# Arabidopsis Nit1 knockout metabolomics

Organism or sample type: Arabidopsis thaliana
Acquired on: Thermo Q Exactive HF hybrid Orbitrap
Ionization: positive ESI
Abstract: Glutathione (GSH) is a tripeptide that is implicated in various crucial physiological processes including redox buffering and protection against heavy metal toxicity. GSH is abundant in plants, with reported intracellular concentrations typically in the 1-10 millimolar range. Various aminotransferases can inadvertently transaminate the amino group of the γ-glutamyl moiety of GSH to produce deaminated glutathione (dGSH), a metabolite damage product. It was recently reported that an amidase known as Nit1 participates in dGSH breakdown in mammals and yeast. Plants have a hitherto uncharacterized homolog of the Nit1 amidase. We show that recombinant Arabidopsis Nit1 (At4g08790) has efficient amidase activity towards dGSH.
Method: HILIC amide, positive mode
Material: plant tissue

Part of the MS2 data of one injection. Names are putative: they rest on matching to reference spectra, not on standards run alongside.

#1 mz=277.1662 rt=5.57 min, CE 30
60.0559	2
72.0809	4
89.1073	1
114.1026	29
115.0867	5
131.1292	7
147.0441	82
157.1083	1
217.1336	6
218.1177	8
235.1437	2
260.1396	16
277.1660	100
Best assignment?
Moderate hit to Coumaroyl agmatine, NC(N)=NCCCCNC(=O)C=Cc1ccc(O)cc1; C14H20N4O2 as [M+H]+. The formula is firmer than the structure.
Assigned peaks: 72.0809 = C4H10N+; 114.1026 = C5H12N3+; 115.0867 = C5H11N2O+; 131.1292 = C5H15N4+; 147.0441 = C9H7O2+; 217.1336 = C13H17N2O+ (CH4N2O lost); 218.1177 = C13H16NO2+ (CH5N3 lost); 235.1437 = C13H19N2O2+ (CH2N2 lost); 260.1396 = C14H18N3O2+ (NH3 lost); 277.1660 = C14H21N4O2+ (precursor)

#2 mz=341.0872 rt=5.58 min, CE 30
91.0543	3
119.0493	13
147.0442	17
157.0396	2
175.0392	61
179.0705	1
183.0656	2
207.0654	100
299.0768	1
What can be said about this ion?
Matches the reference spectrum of Sinapoyl malate. Formula C15H16O9, ion [M+H]+, structure COc1cc(C=CC(=O)OC(CC(=O)O)C(=O)O)cc(OC)c1O.
Assigned peaks: 91.0543 = C7H7+ benzyl/tropylium; 119.0493 = C8H7O+; 147.0442 = C9H7O2+ coumaroyl acylium; 175.0392 = C10H7O3+; 179.0705 = C10H11O3+ from *C=Cc1cc(OC)c(O)c(OC)c1; 207.0654 = C11H11O4+ from *C(=O)C=Cc1cc(OC)c(O)c(OC)c1

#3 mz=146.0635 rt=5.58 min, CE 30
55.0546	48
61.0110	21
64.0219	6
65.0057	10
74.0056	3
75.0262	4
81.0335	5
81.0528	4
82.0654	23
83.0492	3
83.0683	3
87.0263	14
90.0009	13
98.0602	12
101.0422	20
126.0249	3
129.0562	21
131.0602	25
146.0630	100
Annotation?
Ion formula C6H12NOS+; adduct and structure open.
Chance of each structure for C6H11NOS [M+H]+: 5-methylsulfinylpentyl nitrile, C[S+]([O-])CCCCC#N (32%); 5,5-dimethyl-3-methylsulfanyl-4H-1,2-oxazole, CSC1=NOC(C)(C)C1 (8%); other (60%)
Assigned peaks: 55.0546 = C4H7+ (C2H5NOS lost); 61.0110 = C2H5S+ (C4H7NO lost); 64.0219 = CH6NS+ (C5H6O lost); 65.0057 = CH5OS+ (C5H7N lost); 74.0056 = C2H4NS+ (C4H8O lost); 75.0262 = C3H7S+ (C3H5NO lost); 81.0335 = C5H5O+ (CH7NS lost); 82.0654 = C5H8N+ (CH4OS lost); 83.0492 = C5H7O+ (CH5NS lost); 87.0263 = C4H7S+ (C2H5NO lost); 90.0009 = C2H4NOS+ (C4H8 lost); 98.0602 = C5H8NO+ (CH4S lost); 101.0422 = C5H9S+ (CH3NO lost); 146.0630 = C6H12NOS+ (precursor)

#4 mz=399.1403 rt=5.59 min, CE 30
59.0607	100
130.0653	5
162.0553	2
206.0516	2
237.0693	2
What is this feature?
Ion formula C17H23N2O9+; adduct and structure open. Another ion of the same compound would help confirm this.
Assigned peaks: 59.0607 = C2H7N2+; 130.0653 = C9H8N+

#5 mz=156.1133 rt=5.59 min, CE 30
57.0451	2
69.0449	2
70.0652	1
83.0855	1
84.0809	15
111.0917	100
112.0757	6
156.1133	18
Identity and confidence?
Likely formula C7H13N3O ([M+H]+, ion C7H14N3O+). Class: Carboxylic acids and derivatives.
Assigned peaks: 84.0809 = C5H10N+ (C2H4N2O lost); 111.0917 = C6H11N2+ (CH3NO lost); 112.0757 = C6H10NO+ (CH4N2 lost); 156.1133 = C7H14N3O+ (precursor)

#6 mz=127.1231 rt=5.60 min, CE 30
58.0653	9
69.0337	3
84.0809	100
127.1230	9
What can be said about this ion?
Ion formula C7H15N2+; adduct and structure open.
Assigned peaks: 58.0653 = C3H8N+ (C4H7N lost); 84.0809 = C5H10N+ (C2H5N lost); 127.1230 = C7H15N2+ (precursor)

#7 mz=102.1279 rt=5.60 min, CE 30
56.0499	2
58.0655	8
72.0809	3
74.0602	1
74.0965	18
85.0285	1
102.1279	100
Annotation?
Ion formula C6H16N+; adduct and structure open.
Assigned peaks: 58.0655 = C3H8N+ (C3H8 lost); 72.0809 = C4H10N+ (C2H6 lost); 74.0965 = C4H12N+ (C2H4 lost); 102.1279 = C6H16N+ (precursor)

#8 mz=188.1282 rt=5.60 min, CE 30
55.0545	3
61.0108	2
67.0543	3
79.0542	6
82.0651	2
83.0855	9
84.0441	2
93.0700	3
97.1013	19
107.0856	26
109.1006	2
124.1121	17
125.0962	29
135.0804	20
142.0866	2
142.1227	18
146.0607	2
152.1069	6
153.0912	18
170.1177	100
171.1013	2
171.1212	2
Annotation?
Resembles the [M+H]+ spectrum of Azelaic acid (O=C(O)CCCCCCCC(=O)O, m/z 189.1121); the precursor differs by +HN -O. (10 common, 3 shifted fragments) So [M+H]+ of C9H17NO3. The link is tentative.
Assigned peaks: 55.0545 = C4H7+; 67.0543 = C5H7+; 79.0542 = C6H7+; 82.0651 = C5H8N+; 83.0855 = C6H11+; 93.0700 = C7H9+ (C2H9NO3 lost); 97.1013 = C7H13+ (C2H5NO3 lost); 107.0856 = C8H11+ (CH7NO3 lost); 109.1006 = C8H13+ (CH5NO3 lost); 124.1121 = C8H14N+ (CH2O2 + H2O lost); 125.0962 = C8H13O+ (CH5NO2 lost); 135.0804 = C9H11O+ (2 H2O + NH3 lost); 142.1227 = C8H16NO+ (CH2O2 lost); 152.1069 = C9H14NO+ (2 H2O lost); 153.0912 = C9H13O2+ (H2O + NH3 lost); 170.1177 = C9H16NO2+ (H2O lost); 171.1013 = C9H15O3+ (NH3 lost)
